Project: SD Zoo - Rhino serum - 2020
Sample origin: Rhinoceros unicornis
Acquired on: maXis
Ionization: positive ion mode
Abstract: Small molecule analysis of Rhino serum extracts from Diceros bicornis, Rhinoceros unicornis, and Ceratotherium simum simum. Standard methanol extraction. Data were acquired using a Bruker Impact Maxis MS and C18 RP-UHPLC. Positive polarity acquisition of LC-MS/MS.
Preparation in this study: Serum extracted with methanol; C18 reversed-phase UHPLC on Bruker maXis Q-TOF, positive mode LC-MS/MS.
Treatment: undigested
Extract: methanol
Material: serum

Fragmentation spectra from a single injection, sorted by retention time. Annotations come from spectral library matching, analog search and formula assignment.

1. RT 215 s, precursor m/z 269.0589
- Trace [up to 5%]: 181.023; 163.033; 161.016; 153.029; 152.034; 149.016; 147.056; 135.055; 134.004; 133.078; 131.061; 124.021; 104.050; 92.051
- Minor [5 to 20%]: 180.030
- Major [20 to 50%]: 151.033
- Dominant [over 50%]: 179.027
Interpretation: Likely formula C11H12N2O4S ([M+H]+, ion C11H13N2O4S+). Class: Benzimidazoles. Estimated probability 0.76.
Assigned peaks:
  149.016 C7H5N2S+ (C4H8O4 lost)
  151.033 C7H7N2S+ (C4H6O4 lost)
  179.027 C8H7N2OS+ (C3H6O3 lost)

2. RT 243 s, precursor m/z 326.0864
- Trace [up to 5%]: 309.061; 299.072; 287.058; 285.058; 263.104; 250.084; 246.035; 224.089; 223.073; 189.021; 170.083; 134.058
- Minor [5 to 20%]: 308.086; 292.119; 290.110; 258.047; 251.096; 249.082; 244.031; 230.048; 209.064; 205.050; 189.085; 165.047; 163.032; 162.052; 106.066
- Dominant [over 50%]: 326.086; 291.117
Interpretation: Formula C18H13ClFN3, ion [M+H]+. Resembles Midazolam (Cc1ncc2n1-c1ccc(Cl)cc1C(c1ccccc1F)=NC2) but not peak for peak; possibly an isomer.
Assigned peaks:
  189.021 C10H6ClN2+ (C8H8FN lost)
  209.064 C14H8FN+•
  230.048 C12H9ClN3+ (C6H5F lost)
  249.082 C16H10FN2+ (C2H4ClN lost)
  258.047 C15H10ClFN+ (C3H4N2 lost)
  285.058 C16H11ClFN2+ (C2H3N lost)
  290.110 C18H13FN3+ (HCl lost)
  291.117 C18H14FN3+•
  309.061 C18H11ClFN2+ (NH3 lost)
  326.086 C18H14ClFN3+ (precursor)

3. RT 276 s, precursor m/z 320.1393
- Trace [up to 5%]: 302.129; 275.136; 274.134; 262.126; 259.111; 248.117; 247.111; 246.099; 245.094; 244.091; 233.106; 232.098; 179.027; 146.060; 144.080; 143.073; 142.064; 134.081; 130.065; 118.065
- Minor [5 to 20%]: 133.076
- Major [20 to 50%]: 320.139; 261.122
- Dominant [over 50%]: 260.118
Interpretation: Likely formula C19H17N3O2 ([M+H]+, ion C19H18N3O2+). Estimated probability 0.91.
Assigned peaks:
  133.076 C8H9N2+ (C11H9NO2 lost)
  260.118 C17H14N3+ (C2H4O2 lost)
  274.134 C18H16N3+ (CH2O2 lost)
  320.139 C19H18N3O2+ (precursor)

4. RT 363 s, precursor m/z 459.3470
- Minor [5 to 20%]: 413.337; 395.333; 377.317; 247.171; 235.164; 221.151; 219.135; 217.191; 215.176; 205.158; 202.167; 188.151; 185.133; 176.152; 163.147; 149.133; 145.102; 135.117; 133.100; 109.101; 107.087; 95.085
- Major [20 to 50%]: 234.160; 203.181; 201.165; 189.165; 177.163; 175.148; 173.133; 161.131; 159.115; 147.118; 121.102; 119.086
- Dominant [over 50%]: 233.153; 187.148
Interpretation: Likely formula C29H46O4 ([M+H]+, ion C29H47O4+). Class: Prenol lipids. Estimated probability 0.97.
Assigned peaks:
  95.085 C7H11+
  107.087 C8H11+
  109.101 C8H13+
  119.086 C9H11+
  121.102 C9H13+
  135.117 C10H15+
  145.102 C11H13+
  147.118 C11H15+
  149.133 C11H17+
  173.133 C13H17+
  175.148 C13H19+
  185.133 C14H17+
  187.148 C14H19+
  189.165 C14H21+
  201.165 C15H21+
  203.181 C15H23+
  233.153 C15H21O2+
  247.171 C16H23O2+
  395.333 C28H43O+ (CH2O2 + H2O lost)

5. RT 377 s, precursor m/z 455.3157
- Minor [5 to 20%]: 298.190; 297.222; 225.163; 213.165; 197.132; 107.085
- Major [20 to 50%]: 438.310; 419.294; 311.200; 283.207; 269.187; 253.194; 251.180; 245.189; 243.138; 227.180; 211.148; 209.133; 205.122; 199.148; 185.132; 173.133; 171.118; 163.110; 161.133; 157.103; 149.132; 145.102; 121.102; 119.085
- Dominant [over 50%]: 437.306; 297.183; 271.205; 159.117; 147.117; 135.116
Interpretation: Tentative composition C29H43O4+. Estimated probability 0.57.
Assigned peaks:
  107.085 C8H11+
  119.085 C9H11+
  121.102 C9H13+
  135.116 C10H15+
  145.102 C11H13+
  147.117 C11H15+
  149.132 C11H17+
  159.117 C12H15+
  161.133 C12H17+
  171.118 C13H15+
  173.133 C13H17+
  185.132 C14H17+
  197.132 C15H17+
  199.148 C15H19+
  205.122 C13H17O2+
  209.133 C16H17+
  211.148 C16H19+
  213.165 C16H21+
  227.180 C17H23+
  243.138 C16H19O2+
  245.189 C17H25O+
  251.180 C19H23+
  271.205 C19H27O+ (C10H16O3 lost)
  283.207 C20H27O+ (C9H16O3 lost)
  297.222 C21H29O+ (C8H14O3 lost)
  311.200 C21H27O2+ (C8H16O2 lost)
  419.294 C29H39O2+ (2 H2O lost)
  437.306 C29H41O3+ (H2O lost)
